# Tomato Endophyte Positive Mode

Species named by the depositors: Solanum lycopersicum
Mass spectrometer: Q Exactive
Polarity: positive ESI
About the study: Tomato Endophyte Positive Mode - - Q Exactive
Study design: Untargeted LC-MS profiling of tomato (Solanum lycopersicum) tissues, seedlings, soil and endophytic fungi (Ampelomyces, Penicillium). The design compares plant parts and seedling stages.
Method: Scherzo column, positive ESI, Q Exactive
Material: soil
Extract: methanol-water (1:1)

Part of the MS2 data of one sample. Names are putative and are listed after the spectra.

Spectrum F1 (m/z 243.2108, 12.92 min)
81.0701	11	C6H9+
91.0543	6	C7H7+
93.0701	4	C7H9+
95.0856	7	C7H11+
105.0700	6	C8H9+
107.0856	4	C8H11+
109.1013	7	C8H13+
117.0700	4	C9H9+
119.0857	8	C9H11+
121.1013	10	C9H13+
131.0857	9	C10H11+
133.1013	11	C10H13+
135.1170	6	C10H15+
145.1013	11	C11H13+ (loss of C7H14)
147.1170	12	C11H15+ (loss of C7H12)
149.1327	4	C11H17+ (loss of C7H10)
159.1170	9	C12H15+ (loss of C6H12)
161.1328	16	C12H17+ (loss of C6H10)
173.1327	13	C13H17+ (loss of C5H10)
187.1483	9	C14H19+ (loss of C4H8)
201.1638	4	C15H21+ (loss of C3H6)
243.2109	100	precursor
Spectrum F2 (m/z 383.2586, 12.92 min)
81.0701	26	C6H9+
93.0701	69	C7H9+
95.0857	34	C7H11+
105.0700	60	C8H9+
107.0857	40	C8H11+
109.0649	24	C7H9O+
109.1014	100	C8H13+
119.0857	47	C9H11+
121.1014	40	C9H13+
123.0806	29	C8H11O+
131.0856	24	C10H11+
133.1012	31	C10H13+
143.0858	26	C11H11+
145.1014	41	C11H13+
147.0806	37	C10H11O+
151.0756	40	C9H11O2+
157.1014	45	C12H13+
161.0963	23	C11H13O+
165.0913	63	C10H13O2+
203.1434	40	C14H19O+
221.1540	100	C14H21O2+
383.2588	56	precursor
Spectrum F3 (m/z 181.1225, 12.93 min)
79.0545	5	C6H7+
81.0337	3
81.0701	5	C6H9+
83.0493	30	C5H7O+ (loss of C6H10O)
91.0543	4	C7H7+ (loss of C4H10O2)
93.0700	9	C7H9+ (loss of C4H8O2)
95.0492	12	C6H7O+ (loss of C5H10O)
97.0649	16	C6H9O+ (loss of C5H8O)
105.0700	4
107.0856	9	C8H11+ (loss of C3H6O2)
116.9720	11
119.0857	4
121.0649	7	C8H9O+ (loss of C3H8O)
121.1013	15	C9H13+ (loss of C2H4O2)
123.0806	11	C8H11O+ (loss of C3H6O)
125.0599	52	C7H9O2+ (loss of C4H8)
135.1169	9	C10H15+ (loss of CH2O2)
139.9881	3
145.1014	11	C11H13+ (loss of 2 H2O)
149.0600	4
163.1120	100	C11H15O+ (loss of H2O)
181.1224	39	precursor
Spectrum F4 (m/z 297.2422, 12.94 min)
71.0859	20	C5H11+
79.0545	34	C6H7+
81.0701	88	C6H9+
83.0857	34	C6H11+
93.0701	44	C7H9+
95.0857	88	C7H11+
97.1013	56	C7H13+
99.0804	17	C6H11O+
105.0701	19	C8H9+
107.0857	48	C8H11+
109.1014	59	C8H13+
121.1014	33	C9H13+
123.1170	25	C9H15+
125.0963	44	C8H13O+
131.0857	17	C10H11+
135.1170	38	C10H15+
145.1014	19	C11H13+
147.1170	20	C11H15+
187.1483	22
189.1121	24
261.2215	44	C18H29O+ (loss of 2 H2O)
279.2319	100	C18H31O2+ (loss of H2O)
Spectrum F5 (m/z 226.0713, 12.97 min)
70.0655	52	C4H8N+
81.0701	2
90.9478	3
91.0543	2
108.0810	8	C7H10N+
108.9586	3
110.0602	8	C6H8NO+
111.0078	4
122.0601	5	C7H8NO+
134.0603	5	C8H8NO+ (loss of C2H4O4)
136.0759	45	C8H10NO+ (loss of C2H2O4)
139.0027	15
140.0708	9	C7H10NO2+ (loss of C3H2O3)
152.0709	60	C8H10NO2+ (loss of C2H2O3)
154.0865	12	C8H12NO2+ (loss of C2O3)
162.0553	9	C9H8NO2+ (loss of CH2O2 + H2O)
164.0712	5	C9H10NO2+ (loss of CH2O3)
174.9693	2
180.0658	100	C9H10NO3+ (loss of CH2O2)
182.0815	37	C9H12NO3+ (loss of CO2)
208.0608	17	C10H10NO4+ (loss of H2O)
226.0715	90	precursor
Spectrum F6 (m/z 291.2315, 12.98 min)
79.0545	76	C6H7+
81.0702	80	C6H9+
91.0544	40	C7H7+
93.0701	100	C7H9+
95.0493	21	C6H7O+
95.0857	56	C7H11+
105.0701	41	C8H9+
107.0857	73	C8H11+
109.0650	20	C7H9O+
109.1013	33	C8H13+
119.0857	42	C9H11+
121.1013	56	C9H13+
131.0858	26	C10H11+
133.1013	31	C10H13+
135.0807	23	C9H11O+
135.1170	57	C10H15+
145.1014	28	C11H13+
147.0806	20	C10H11O+
147.1171	19	C11H15+
149.1327	33	C11H17+
273.1849	43
291.2314	53	precursor
Spectrum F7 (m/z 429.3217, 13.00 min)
71.0859	69	C5H11+
81.0338	29	C5H5O+
81.0701	67	C6H9+
83.0858	35	C6H11+
85.0286	34	C4H5O2+
85.1014	52	C6H13+
95.0857	100	C7H11+
97.0286	22	C5H5O2+
97.1013	47	C7H13+
99.0442	11	C5H7O2+
109.0287	15	C6H5O2+
109.1014	55	C8H13+
111.1171	22	C8H15+
113.0001	9
123.1170	28	C9H15+
127.0392	28	C6H7O3+
137.1328	16	C10H17+
145.0497	11	C6H9O4+
165.0912	8	C10H13O2+
169.0262	13
267.2685	34	C18H35O+
411.3108	14	C24H43O5+ (loss of H2O)
Spectrum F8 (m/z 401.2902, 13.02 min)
71.0859	68	C5H11+
81.0337	33	C5H5O+
81.0701	58	C6H9+
83.0857	43	C6H11+
85.0286	32	C4H5O2+
85.1013	49	C6H13+
95.0856	100	C7H11+
97.0285	20	C5H5O2+
97.1013	23	C7H13+
99.0442	12	C5H7O2+
109.0286	15
109.1013	48	C8H13+
111.1170	6	C8H15+
123.1169	21	C9H15+
127.0391	28	C6H7O3+
137.1327	10	C10H17+
145.0497	10	C6H9O4+
151.1477	4	C11H19+
221.2269	5	C16H29+
239.2373	44	C16H31O+
257.2477	5	C16H33O2+
383.2803	11
Spectrum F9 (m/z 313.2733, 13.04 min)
71.0859	26	C5H11+
81.0702	15	C6H9+
83.0857	13	C6H11+
85.1014	21	C6H13+
89.0597	4
93.0700	2	C7H9+
95.0856	24	C7H11+
97.0651	1
97.1013	6	C7H13+
103.0755	3	C5H11O2+
107.0857	2	C8H11+
109.1013	13	C8H13+
111.1170	2	C8H15+
121.1014	2	C9H13+
123.1170	5	C9H15+
137.1327	3	C10H17+
151.1485	1
157.1016	1
181.0839	1
239.2375	4	C16H31O+ (loss of C3H6O2)
257.2483	5	C16H33O2+ (loss of C3H4O)
313.2735	100	precursor
Spectrum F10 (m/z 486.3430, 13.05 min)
79.0546	73	C6H7+
81.0338	30	C5H5O+
81.0701	93	C6H9+
91.0544	45	C7H7+
93.0700	100	C7H9+
95.0857	83	C7H11+
105.0701	61	C8H9+
107.0857	60	C8H11+
109.1014	42	C8H13+
119.0858	48	C9H11+
121.1013	71	C9H13+
131.0857	51	C10H11+
133.1013	45	C10H13+
135.1169	46	C10H15+
145.1013	48	C11H13+
147.1168	34	C11H15+
149.1328	29	C11H17+
159.1171	40	C12H15+
173.1328	31	C13H17+
261.2209	44	C18H29O+
369.2435	50	C24H33O3+
405.2645	37	C24H37O5+ (loss of C2H11NO2)
Spectrum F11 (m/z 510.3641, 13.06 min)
71.0859	57	C5H11+
81.0339	16	C5H5O+
81.0702	43	C6H9+
83.0858	36	C6H11+
85.0286	40	C4H5O2+
85.1014	42	C6H13+
95.0857	74	C7H11+
97.0286	24	C5H5O2+
97.1013	18	C7H13+
99.0441	7	C5H7O2+
109.0286	17	C6H5O2+
109.1014	42	C8H13+
123.1169	19	C9H15+
125.1327	6	C9H17+
127.0392	42	C6H7O3+
137.1325	9	C10H17+
145.0498	23	C6H9O4+
151.1484	6	C11H19+
239.2374	91	C16H31O+
257.2477	7	C16H33O2+
383.2799	62	C22H39O5+
401.2906	100	C22H41O6+
Spectrum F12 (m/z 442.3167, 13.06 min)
71.0859	7	C5H11+
81.0702	7	C6H9+
83.0858	5	C6H11+
84.0446	100	C4H6NO+
85.0286	14	C4H5O2+
85.1014	5	C6H13+
95.0857	10	C7H11+
97.1014	3
103.0392	15	C4H7O3+
109.1012	6	C8H13+
123.1171	2
126.0551	41	C6H8NO2+
156.0363	2
156.0656	2
168.0657	4
186.0763	21	C8H12NO4+
204.0870	19	C8H14NO5+
239.2373	7	C16H31O+
266.1458	3
365.2700	2
424.3058	4
442.3186	17	precursor
Spectrum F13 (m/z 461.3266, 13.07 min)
79.0545	46	C6H7+
81.0701	73	C6H9+
83.0858	32	C6H11+
91.0543	60	C7H7+
93.0700	53	C7H9+
95.0856	52	C7H11+
105.0700	55	C8H9+
107.0857	36	C8H11+
117.0700	57	C9H9+
119.0857	47	C9H11+
129.0700	64	C10H9+
131.0857	100	C10H11+
143.0857	63	C11H11+
145.1015	46	C11H13+
155.0857	55	C12H11+
157.1015	42	C12H13+
169.1014	36	C13H13+
181.1014	33	C14H13+
333.2213	32
351.2324	86
369.2422	40
415.2847	44	C26H39O4+ (loss of C2H6O)
Spectrum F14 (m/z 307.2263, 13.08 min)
79.0545	46	C6H7+
81.0701	38	C6H9+
91.0543	29	C7H7+
93.0700	35	C7H9+
95.0857	22	C7H11+
97.1013	31	C7H13+
105.0700	28	C8H9+
107.0493	15	C7H7O+
107.0856	48	C8H11+
109.1013	17	C8H13+
117.0701	14	C9H9+
119.0857	25	C9H11+
121.1013	18	C9H13+
125.0963	41	C8H13O+
131.0857	18	C10H11+
133.1013	21	C10H13+
135.0806	14	C9H11O+
147.1171	13	C11H15+
149.0964	43	C10H13O+
203.1280	27
219.1748	100
275.2007	51	C18H27O2+ (loss of CH4O)
Spectrum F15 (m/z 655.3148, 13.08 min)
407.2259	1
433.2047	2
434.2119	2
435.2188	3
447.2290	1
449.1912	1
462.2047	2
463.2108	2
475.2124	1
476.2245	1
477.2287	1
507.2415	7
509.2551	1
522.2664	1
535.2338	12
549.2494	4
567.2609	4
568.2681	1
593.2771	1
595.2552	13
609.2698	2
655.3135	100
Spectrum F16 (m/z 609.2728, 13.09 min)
81.0700	3	C6H9+
93.0701	3	C7H9+
95.0856	3	C7H11+
105.0701	2	C8H9+
119.0857	2	C9H11+
133.1014	2	C10H13+
145.1016	2
262.2522	2
275.2007	2
405.2123	3	C26H28FNO2+•
432.1946	5
433.2021	4
445.2024	3
463.2127	2
476.2234	4
477.2373	3	C24H29N8O3+
505.2234	14	C31H29N4O3+
519.2392	3
521.2177	5	C29H27N7O3+•
549.2542	22	C31H30FN8O+ (loss of C2H4O2)
565.2455	9	C31H30FN8O2+ (loss of C2H4O)
609.2736	100	precursor
Spectrum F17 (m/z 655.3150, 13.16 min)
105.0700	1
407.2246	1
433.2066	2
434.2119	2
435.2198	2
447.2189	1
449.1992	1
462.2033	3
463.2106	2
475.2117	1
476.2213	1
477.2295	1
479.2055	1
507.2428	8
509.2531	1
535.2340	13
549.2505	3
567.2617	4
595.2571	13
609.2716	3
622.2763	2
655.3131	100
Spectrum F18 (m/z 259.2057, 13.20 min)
81.0701	11	C6H9+
91.0543	17	C7H7+
93.0700	10	C7H9+
105.0700	60	C8H9+
117.0700	27	C9H9+
119.0857	29	C9H11+
129.0701	11	C10H9+
131.0857	33	C10H11+
133.1013	35	C10H13+
143.0856	16	C11H11+
145.1014	30	C11H13+
147.1170	27	C11H15+
157.1014	13	C12H13+
159.1171	51	C12H15+
161.1328	23	C12H17+ (loss of C6H10O)
171.1170	20	C13H15+ (loss of C5H12O)
173.1328	36	C13H17+ (loss of C5H10O)
175.1484	11	C13H19+ (loss of C5H8O)
185.1327	25	C14H17+ (loss of C4H10O)
199.1483	18	C15H19+ (loss of C3H8O)
241.1954	44	C18H25+ (loss of H2O)
259.2058	100	precursor
Spectrum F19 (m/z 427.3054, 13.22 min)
79.0545	37	C6H7+
81.0338	100	C5H5O+
81.0701	87	C6H9+
83.0857	52	C6H11+
85.0285	23	C4H5O2+
91.0542	23	C7H7+
93.0700	52	C7H9+
95.0856	87	C7H11+
97.0286	23	C5H5O2+
97.1013	35	C7H13+
105.0700	31	C8H9+
107.0857	41	C8H11+
109.1012	46	C8H13+
119.0857	24	C9H11+
121.1013	49	C9H13+
123.1169	25	C9H15+
133.1013	23	C10H13+
135.1169	43	C10H15+
265.2526	26	C18H33O+
373.2747	57	C24H37O3+ (loss of 3 H2O)
391.2842	46	C24H39O4+ (loss of 2 H2O)
409.2968	30	C24H41O5+ (loss of H2O)
Spectrum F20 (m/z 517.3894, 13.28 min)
79.0546	17	C6H7+
81.0702	31	C6H9+
83.0857	10	C6H11+
91.0544	13	C7H7+
93.0700	26	C7H9+
95.0857	30	C7H11+
105.0700	16	C8H9+
107.0857	23	C8H11+
109.1013	16	C8H13+
119.0857	22	C9H11+
121.1013	21	C9H13+
131.0858	18	C10H11+
133.1013	20	C10H13+
135.1169	12	C10H15+
145.1014	21	C11H13+
147.1169	16	C11H15+
159.1172	15	C12H15+
173.1328	13	C13H17+
343.2252	24
425.3426	17	C29H45O2+ (loss of C3H8O3)
499.3792	19	C32H51O4+ (loss of H2O)
517.3895	100	precursor
Spectrum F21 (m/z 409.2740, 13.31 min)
81.0701	31	C6H9+
91.0543	24	C7H7+
93.0700	48	C7H9+
95.0493	40	C6H7O+
95.0857	41	C7H11+
105.0700	62	C8H9+
107.0857	29	C8H11+
119.0857	49	C9H11+
121.1013	21	C9H13+
123.0806	29	C8H11O+
131.0857	25	C10H11+
133.1015	28	C10H13+
143.0859	22	C11H11+
145.1014	43	C11H13+
147.0807	25	C10H11O+
147.1170	23	C11H15+
151.0757	28	C9H11O2+
157.1016	23	C12H13+
165.0913	53	C10H13O2+
203.1435	23	C14H19O+
221.1540	100	C14H21O2+
409.2738	38	precursor
Spectrum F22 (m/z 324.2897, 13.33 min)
79.0545	27	C6H7+
81.0702	98	C6H9+
83.0857	21	C6H11+
91.0544	18	C7H7+
93.0701	34	C7H9+
95.0857	90	C7H11+
107.0856	21	C8H11+
109.1013	45	C8H13+
119.0857	19	C9H11+
121.1015	26	C9H13+
133.1016	23	C10H13+
137.0600	98	C8H9O2+
138.0633	78
147.1171	15	C11H15+
232.1784	16
245.2259	17	C18H29+ (loss of C2H9NO2)
250.1879	19
278.1828	43
296.1939	48
306.2785	31	C20H36NO+ (loss of H2O)
307.2623	23	C20H35O2+ (loss of NH3)
324.2906	100	precursor
Spectrum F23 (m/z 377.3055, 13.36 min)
71.0859	4	C5H11+
79.0545	3	C6H7+
81.0701	11	C6H9+
83.0856	4	C6H11+
93.0700	6	C7H9+
95.0856	9	C7H11+
105.0699	4	C8H9+
107.0857	7	C8H11+
109.0649	10	C7H9O+
109.1014	7	C8H13+
119.0857	8	C9H11+
121.1014	6	C9H13+
123.0805	38	C8H11O+
123.1170	4	C9H15+
133.1013	5	C10H13+
135.0806	3	C9H11O+
137.0962	4	C9H13O+
147.1170	4	C11H15+
179.1432	64	C12H19O+
321.2420	4	C20H33O3+ (loss of C4H8)
331.2631	10	C22H35O2+ (loss of C2H6O)
377.3058	100	precursor
Spectrum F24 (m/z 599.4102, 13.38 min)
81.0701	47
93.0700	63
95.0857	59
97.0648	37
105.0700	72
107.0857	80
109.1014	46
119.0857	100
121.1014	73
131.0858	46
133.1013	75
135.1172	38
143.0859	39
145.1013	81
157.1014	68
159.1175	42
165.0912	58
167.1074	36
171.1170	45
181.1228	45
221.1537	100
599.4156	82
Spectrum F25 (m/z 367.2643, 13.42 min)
79.0545	33	C6H7+
81.0701	65	C6H9+
91.0544	42	C7H7+
93.0700	81	C7H9+
95.0493	36	C6H7O+
95.0856	57	C7H11+
105.0700	91	C8H9+
107.0856	66	C8H11+
109.1013	51	C8H13+
119.0857	100	C9H11+
121.1013	64	C9H13+
131.0857	60	C10H11+
133.1013	69	C10H13+
135.1169	23	C10H15+
143.0857	38	C11H11+
145.1013	72	C11H13+
147.1170	29	C11H15+
157.1015	56	C12H13+
159.1172	43	C12H15+
161.0965	49	C11H13O+
171.1170	29	C13H15+
173.1329	29	C13H17+

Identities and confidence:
F1 (243.2108): Ion formula C18H27+; adduct and structure open.
F2 (383.2586): Ion formula C25H35O3+; adduct and structure open.
F3 (181.1225): C11H17O2+; most likely C11H16O2 as [M+H]+. No structure assigned.
Possible structures for C11H16O2 [M+H]+ (probability): 3-methyl-1-(7-oxabicyclo[2.2.1]heptan-2-yl)but-2-en-1-one, CC(C)=CC(=O)C1CC2CCC1O2: 0.10; 2,2-dimethyl-5,6,7,8-tetrahydro-3H-chromen-4-one, CC1(C)CC(=O)C2=C(CCCC2)O1: 0.06; CC(C)=CC(=O)CC1CCCC1=O (in silico): 0.03; other: 0.81
F4 (297.2422): Ion formula C18H33O3+; adduct and structure open.
F5 (226.0713): C10H12NO5+; most likely C10H11NO5 as [M+H]+. No structure assigned.
F6 (291.2315): Ion formula C19H31O2+; adduct and structure open.
F7 (429.3217): Ion formula C24H45O6+; adduct and structure open.
F8 (401.2902): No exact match. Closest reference: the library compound, CCCCCCCCCCCCCCCC(=O)OCC(O)c1oc(O)c(O)c1O ([M+H]+ 415.2690), shifted by -13.9793 (+H2 -O). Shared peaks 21, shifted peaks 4. Ion C22H41O6+, neutral C22H40O6. The formula is firmer than the structure. Co-elutes with F11, which gives this ion as a fragment: possibly formed in the source.
F9 (313.2733): Ion formula C19H37O3+; adduct and structure open.
F10 (486.3430): C26H48NO7+; most likely C26H44O7 as [M+NH4]+. No structure assigned.
Possible structures for C26H44O7 [M+NH4]+ (probability): CCC=CCC=CCC=CCCCCCCCC(=O)OCC1OC(OCC)C(O)C(O)C1O: 0.48; other: 0.52
F11 (510.3641): C25H52NO9+; most likely C25H48O9 as [M+NH4]+. No structure assigned.
Possible structures for C25H48O9 [M+NH4]+ (probability): CCCCCCCCCCCCCCCC(=O)OCC1OC(OCC(O)CO)C(O)C(O)C1O: 0.14; CCCCCCCCCCCCCCCC(=O)OCC1OC(OC(CO)CO)C(O)C(O)C1O (in silico): 0.03; other: 0.83
F12 (442.3167): Ion formula C24H44NO6+; adduct and structure open.
Possible structures (probability): CCCCCCCCCCCCCCCC(=O)N(C(C)=O)C1C(O)OC(CO)C(O)C1O as [M+H-H2O]+ (in silico): 0.10; CCCCCCCCCCCCCCCC(=O)OCC(O)COC(=O)C1CCC(=O)N1 as [M+H]+: 0.03; other: 0.87
F13 (461.3266): Tentative composition C28H45O5+.
F14 (307.2263): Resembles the [M+H]+ spectrum of FA 18:4;O (m/z 293.2111); the precursor differs by +CH2. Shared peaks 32, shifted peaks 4. Formula C19H30O3, [M+H]+. Most simply one more CH2 (methylated form or homolog), position undetermined. The formula is firmer than the structure.
F15 (655.3148): Unknown.
F16 (609.2728): Formula only (level 4): ion C33H34FN8O3+; adduct uncertain.
F17 (655.3150): Unknown.
F18 (259.2057): Ion formula C18H27O+; adduct and structure open. Class: Fatty Acyls.
F19 (427.3054): Ion formula C24H43O6+; adduct and structure open.
F20 (517.3894): Ion formula C32H53O5+; adduct and structure open.
F21 (409.2740): C27H37O3+; most likely C27H36O3 as [M+H]+. No structure assigned.
Possible structures for C27H36O3 [M+H]+ (probability): Apo-10'-violaxanthal, CC(C=CC=O)=CC=CC=C(C)C=CC=C(C)C=CC12OC1(C)CC(O)CC2(C)C: 0.23; CC(C=CC=O)=CC=CC=C(C)C=CC=C(C)C1C=C2C(C)(C)CC(O)CC2(C)O1 (in silico): 0.05; CC(=O)CCCC(C)(C)C(=O)C=CC(C)=CC=CC(C)=CC=CC=C(C)C=CC=O: 0.03; other: 0.69
F22 (324.2897): C20H38NO2+; most likely C20H37NO2 as [M+H]+. No structure assigned.
F23 (377.3055): Ion formula C24H41O3+; adduct and structure open.
F24 (599.4102): No annotation.
F25 (367.2643): Ion formula C25H35O2+; adduct and structure open.
Possible structures (probability): CC(C=O)=CC=CC=C(C)C=CC=C(C)C=CC1C(C)=CC(O)CC1(C)C as [M+H]+: 0.19; CC(C=O)=CC=CC=C(C)C=CC=C(C)C=CC1(O)C(C)(C)CCCC1(C)O as [M+H-H2O]+: 0.08; other: 0.73
